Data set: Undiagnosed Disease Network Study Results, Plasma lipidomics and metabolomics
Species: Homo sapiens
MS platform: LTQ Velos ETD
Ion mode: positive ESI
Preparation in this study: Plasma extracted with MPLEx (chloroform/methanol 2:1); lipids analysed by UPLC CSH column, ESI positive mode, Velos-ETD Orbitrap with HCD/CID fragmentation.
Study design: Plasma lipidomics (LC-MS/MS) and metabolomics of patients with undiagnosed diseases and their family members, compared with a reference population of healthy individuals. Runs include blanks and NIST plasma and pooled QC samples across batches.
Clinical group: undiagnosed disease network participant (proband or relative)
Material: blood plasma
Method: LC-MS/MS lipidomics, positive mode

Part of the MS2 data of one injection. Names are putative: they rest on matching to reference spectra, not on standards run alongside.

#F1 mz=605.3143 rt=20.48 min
121.1014 | 2 / 147.1170 | 3 / 159.0207 | 2 / 159.0806 | 9 [C11H11O+] / 193.0415 | 8 / 197.1329 | 3 / 205.0411 | 2 / 213.1640 | 11 [C16H21+] / 215.0842 | 2 / 215.1433 | 28 [C15H19O+] / 223.0523 | 24 [C11H12O3P+] / 225.0681 | 3 / 231.1743 | 2 / 241.0626 | 8 / 243.1746 | 10 [C17H23O+] / 271.2060 | 52 [C19H27O+] / 279.1149 | 100 [C15H20O3P+] / 281.1303 | 4 / 297.1255 | 14 / 335.1777 | 43 [C19H28O3P+] / 343.0863 | 9 / 353.1887 | 3 / 361.0967 | 6 / 399.1488 | 4 / 417.1591 | 4 / 437.1281 | 2 / 493.1910 | 7 / 549.2533 | 4 / 605.3167 | 53 [C33H51O6P2+ precursor]
Result: Bis (2,4-di-tert-butylphenyl) pentaerythritol diphosphite, C33H50O6P2, [M+H]+, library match (level 2). SMILES CC(C)(C)c1ccc(OP2OCC3(CO2)COP(Oc2ccc(C(C)(C)C)cc2C(C)(C)C)OC3)c(C(C)(C)C)c1

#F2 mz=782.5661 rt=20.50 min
93.0116 | 3 / 146.9818 | 100 [C2H5NaO4P+] / 216.9857 | 3 / 232.2028 | 3 / 329.2431 | 3 / 467.2576 | 6 / 491.6794 | 4 / 508.2221 | 3 / 508.2664 | 3 / 514.7914 | 5 / 577.5195 | 49 [C37H69O4+] / 599.5015 | 61 / 612.9573 | 3 / 723.4934 | 15 [C39H73NaO8P+ (loss of C3H9N)]
Result: Lipid PC 34:1 (C42H82NO8P, [M+Na]+); chains and positions are not fixed.

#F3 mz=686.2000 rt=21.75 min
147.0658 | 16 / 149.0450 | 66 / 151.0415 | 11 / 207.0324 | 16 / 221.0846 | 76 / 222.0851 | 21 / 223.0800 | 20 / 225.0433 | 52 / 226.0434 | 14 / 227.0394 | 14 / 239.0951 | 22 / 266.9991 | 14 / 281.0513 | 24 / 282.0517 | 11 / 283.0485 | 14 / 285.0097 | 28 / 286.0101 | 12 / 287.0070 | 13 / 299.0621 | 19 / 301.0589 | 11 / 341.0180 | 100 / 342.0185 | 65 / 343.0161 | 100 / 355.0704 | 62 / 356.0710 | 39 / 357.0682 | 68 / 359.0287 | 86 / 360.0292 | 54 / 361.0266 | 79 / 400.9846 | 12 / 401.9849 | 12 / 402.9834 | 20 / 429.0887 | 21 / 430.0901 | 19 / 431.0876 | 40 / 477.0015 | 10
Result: Not annotated.

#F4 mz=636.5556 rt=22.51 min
95.0854 | 15 [C7H11+] / 97.1014 | 7 [C7H13+] / 107.0857 | 4 / 109.1011 | 9 [C8H13+] / 121.1009 | 6 [C9H13+] / 123.1165 | 5 [C9H15+] / 135.1164 | 5 [C10H15+] / 137.1328 | 4 / 149.1324 | 6 [C11H17+] / 161.1303 | 2 / 163.1490 | 3 / 165.1638 | 3 / 175.1477 | 3 / 245.2266 | 5 [C18H29+] / 247.2420 | 3 / 263.2386 | 9 / 265.2521 | 5 [C18H33O+] / 283.2641 | 7 [C18H35O2+] / 283.9944 | 2 / 309.2789 | 9 [C20H37O2+] / 337.2744 | 86 [C21H37O3+] / 339.2896 | 100 [C21H39O3+] / 527.4867 | 4 / 538.4357 | 2 / 545.4940 | 3 / 601.5200 | 36 [C39H69O4+ (loss of H2O + NH3)]
Result: Fragments are those of a diacylglycerol. Mass fits DG 18:1_18:2, C39H70O5, as [M+NH4]+.

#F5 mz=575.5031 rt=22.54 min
91.0539 | 2 [C7H7+] / 93.0697 | 5 [C7H9+] / 95.0853 | 42 [C7H11+] / 97.0646 | 2 / 97.1009 | 9 [C7H13+] / 99.0803 | 2 / 105.0698 | 2 / 107.0855 | 6 [C8H11+] / 109.1011 | 30 [C8H13+] / 111.0804 | 2 / 111.1167 | 4 [C8H15+] / 119.0855 | 3 [C9H11+] / 121.1012 | 12 [C9H13+] / 123.1169 | 20 [C9H15+] / 125.1326 | 1 / 133.1014 | 5 [C10H13+] / 135.1170 | 8 [C10H15+] / 137.1327 | 11 [C10H17+] / 147.1169 | 5 [C11H15+] / 149.1326 | 7 [C11H17+] / 151.1480 | 5 [C11H19+] / 161.1326 | 6 [C12H17+] / 163.1483 | 6 [C12H19+] / 165.1636 | 2 [C12H21+] / 175.1483 | 4 [C13H19+] / 177.1642 | 2 / 189.1642 | 2 [C14H21+] / 221.2269 | 2 [C16H29+] / 237.2225 | 1 / 239.2372 | 11 [C16H31O+] / 245.2266 | 7 [C18H29+] / 263.2371 | 25 [C18H31O+] / 265.2529 | 1 / 313.2744 | 7 [C19H37O3+] / 319.2636 | 2 [C21H35O2+] / 575.5036 | 100 [C37H67O4+ precursor]
Result: The ion is C37H67O4+. Class: Glycerolipids.

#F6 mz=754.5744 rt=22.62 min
93.0698 | 4 / 95.0854 | 6 [C7H11+] / 107.0855 | 3 / 109.1012 | 5 [C8H13+] / 121.1013 | 7 [C9H13+] / 123.1170 | 2 / 129.0548 | 4 [C6H9O3+] / 133.1013 | 2 / 135.1172 | 4 [C10H15+] / 145.1016 | 2 / 149.1326 | 2 / 159.1169 | 3 / 173.1326 | 2 / 184.0738 | 11 [C5H15NO4P+] / 205.1954 | 3 / 271.2422 | 3 / 294.3159 | 13 [C20H40N+] / 335.2592 | 2 / 363.2902 | 100 [C23H39O3+] / 391.3213 | 4 / 392.2933 | 22 [C20H43NO4P+]
Result: The ion is C43H81NO7P+. Class: Glycerophospholipids.

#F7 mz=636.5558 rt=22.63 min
95.0851 | 10 [C7H11+] / 109.1011 | 9 [C8H13+] / 135.1172 | 6 [C10H15+] / 140.9670 | 6 / 169.9966 | 5 / 230.8281 | 5 / 263.2371 | 5 [C18H31O+] / 337.2750 | 70 [C21H37O3+] / 339.2895 | 100 [C21H39O3+] / 349.0914 | 4 / 591.9156 | 4 / 601.5173 | 33 [C39H69O4+ (loss of H2O + NH3)]
Result: diacylglycerol; DG 18:1_18:2; C39H70O5; [M+NH4]+. Chain lengths come from the fragments; sn-positions and double-bond positions are open.

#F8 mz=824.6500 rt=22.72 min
184.0749 | 100 [C12H10NO+] / 510.5559 | 2 / 641.6198 | 8 / 763.6655 | 6 / 764.6657 | 38 / 765.6086 | 71 / 794.3999 | 2 / 795.4454 | 3
Result: Lipid: PC O-40:4 (C48H90NO7P, [M+H]+).

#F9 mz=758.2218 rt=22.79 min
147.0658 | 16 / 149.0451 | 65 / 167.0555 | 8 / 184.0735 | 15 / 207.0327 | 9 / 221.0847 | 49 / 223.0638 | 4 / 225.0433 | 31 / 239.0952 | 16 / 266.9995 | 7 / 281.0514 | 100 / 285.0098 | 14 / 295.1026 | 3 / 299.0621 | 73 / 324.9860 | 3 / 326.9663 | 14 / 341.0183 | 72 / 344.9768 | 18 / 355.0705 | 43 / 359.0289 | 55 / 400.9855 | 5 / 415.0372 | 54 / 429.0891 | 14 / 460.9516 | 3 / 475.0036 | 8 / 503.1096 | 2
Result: Unassigned.

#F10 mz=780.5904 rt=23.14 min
91.0540 | 13 [C7H7+] / 93.0697 | 11 [C7H9+] / 95.0854 | 11 [C7H11+] / 97.0647 | 4 [C6H9O+] / 107.0855 | 8 [C8H11+] / 109.1012 | 6 [C8H13+] / 117.0700 | 7 [C9H9+] / 119.0856 | 18 [C9H11+] / 121.1013 | 11 [C9H13+] / 123.0805 | 3 / 123.1169 | 3 / 129.0548 | 15 [C6H9O3+] / 129.0701 | 3 / 131.0857 | 9 [C10H11+] / 133.1013 | 13 [C10H13+] / 135.1170 | 5 [C10H15+] / 143.0857 | 3 / 145.1014 | 5 [C11H13+] / 147.1171 | 8 [C11H15+] / 149.1326 | 3 / 157.1013 | 7 [C12H13+] / 159.1171 | 4 / 161.1328 | 5 [C12H17+] / 171.1172 | 6 [C13H15+] / 175.1483 | 5 [C13H19+] / 184.0735 | 2 / 185.1329 | 4 / 187.1484 | 2 / 189.1639 | 2 / 203.1798 | 21 [C15H23+] / 269.2267 | 9 [C20H29+] / 322.3472 | 32 [C22H44N+] / 340.3578 | 4 / 361.2742 | 100 [C23H37O3+] / 420.3246 | 46 [C22H47NO4P+] / 494.3614 | 2
Result: The ion is C45H83NO7P+.

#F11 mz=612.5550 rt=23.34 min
95.0854 | 11 [C7H11+] / 109.1013 | 6 [C8H13+] / 113.0260 | 3 / 120.0335 | 4 / 120.8610 | 4 / 126.0547 | 3 / 135.1167 | 5 [C10H15+] / 151.8873 | 3 / 171.2168 | 3 / 239.2365 | 9 [C16H31O+] / 264.2700 | 5 / 265.2550 | 6 / 283.2652 | 4 / 313.2741 | 100 [C19H37O3+] / 339.2894 | 90 [C21H39O3+] / 381.3302 | 4 / 443.8159 | 4 / 463.5367 | 3 / 477.3374 | 3 / 577.5193 | 47 [C37H69O4+ (loss of H2O + NH3)] / 608.3495 | 3
Result: diacylglycerol; DG 16:0_18:1; C37H70O5; [M+NH4]+.

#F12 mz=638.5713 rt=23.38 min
109.1005 | 3 / 117.9022 | 3 / 165.8124 | 3 / 265.2524 | 8 [C18H33O+] / 273.7872 | 3 / 276.1582 | 3 / 283.2638 | 9 [C18H35O2+] / 299.7454 | 3 / 311.2935 | 8 [C20H39O2+] / 323.6820 | 3 / 339.2895 | 100 [C21H39O3+] / 378.3058 | 3 / 408.7584 | 3 / 430.4452 | 3 / 483.5147 | 3 / 513.9283 | 3 / 534.9502 | 3 / 603.5378 | 22 / 618.9075 | 3
Result: Lipid: DG 18:1_18:1 (C39H72O5, [M+NH4]+).

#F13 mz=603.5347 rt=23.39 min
93.0698 | 9 [C7H9+] / 95.0854 | 40 [C7H11+] / 96.0887 | 2 / 97.0647 | 2 [C6H9O+] / 97.1010 | 22 [C7H13+] / 99.0804 | 2 [C6H11O+] / 107.0855 | 9 [C8H11+] / 109.1012 | 29 [C8H13+] / 110.1044 | 1 / 111.0806 | 3 [C7H11O+] / 111.1168 | 11 [C8H15+] / 113.0960 | 2 [C7H13O+] / 121.1013 | 30 [C9H13+] / 122.1046 | 2 / 123.1169 | 12 [C9H15+] / 125.0963 | 2 [C8H13O+] / 125.1325 | 2 [C9H17+] / 135.1170 | 33 [C10H15+] / 136.1204 | 2 / 137.1328 | 6 [C10H17+] / 139.1120 | 4 [C9H15O+] / 149.1327 | 18 [C11H17+] / 153.1276 | 4 [C10H17O+] / 163.1485 | 7 [C12H19+] / 165.1641 | 6 [C12H21+] / 177.1640 | 3 [C13H21+] / 191.1800 | 2 [C14H23+] / 205.1954 | 2 [C15H25+] / 247.2424 | 18 [C18H31+] / 248.2457 | 2 / 265.2530 | 36 [C18H33O+] / 266.2566 | 5 / 339.2898 | 4 [C21H39O3+] / 529.4993 | 2 [C36H65O2+ (loss of C3H6O2)] / 586.5933 | 5 / 603.5353 | 100 [C39H71O4+ precursor]
Result: The ion is C39H71O4+. Class: Glycerolipids.

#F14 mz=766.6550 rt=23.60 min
236.2376 | 7 [C16H30N+] / 252.2691 | 12 [C17H34N+] / 264.2687 | 100 [C18H34N+] / 282.2795 | 12 [C18H36NO+] / 340.3578 | 2 / 588.6088 | 5 [C40H78NO+] / 604.6033 | 3
Result: Ion C46H88NO7+, likely [M+H-H2O]+ of C46H89NO8; structure open. Class: Sphingolipids.

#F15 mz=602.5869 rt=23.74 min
236.2375 | 4 [C16H30N+] / 250.2534 | 12 [C17H32N+] / 262.2532 | 100 [C18H32N+] / 264.2687 | 5 [C18H34N+] / 280.2637 | 19 [C18H34NO+] / 340.3579 | 2 / 584.5777 | 2
Result: The ion is C40H76NO2+. Class: Fatty Acyls.

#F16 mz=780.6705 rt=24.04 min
250.2536 | 9 [C17H32N+] / 252.2692 | 13 [C17H34N+] / 264.2688 | 100 [C18H34N+] / 265.2722 | 11 / 282.2796 | 13 [C18H36NO+] / 354.3739 | 3 / 602.6249 | 5 [C41H80NO+] / 618.6195 | 2
Result: Ion C47H90NO7+, likely [M+H-H2O]+ of C47H91NO8; structure open. Class: Sphingolipids.

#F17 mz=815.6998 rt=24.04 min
125.0002 | 3 / 146.9819 | 17 / 184.0735 | 100 [C5H15NO4P+] / 185.0769 | 6 / 376.3934 | 7 [C26H50N+] / 691.5972 | 7 / 692.6084 | 3 / 797.5820 | 5 / 798.5837 | 4
Result: Lipid SM 42:1;O2 (C47H95N2O6P, [M+H]+); chains and positions are not fixed.

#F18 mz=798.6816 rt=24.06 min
124.9985 | 2 / 184.0736 | 100 / 185.0769 | 7 / 216.1767 | 2 / 247.1356 | 2 / 250.2563 | 3 / 252.2697 | 4 [C17H34N+] / 255.7890 | 2 / 264.2687 | 58 [C18H34N+] / 267.7307 | 2 / 282.2808 | 6 / 648.7213 | 2 / 739.5513 | 4
Result: [M+H]+ of HexCer 18:1;O2/23:0, C47H91NO8 (rule-based lipid annotation).
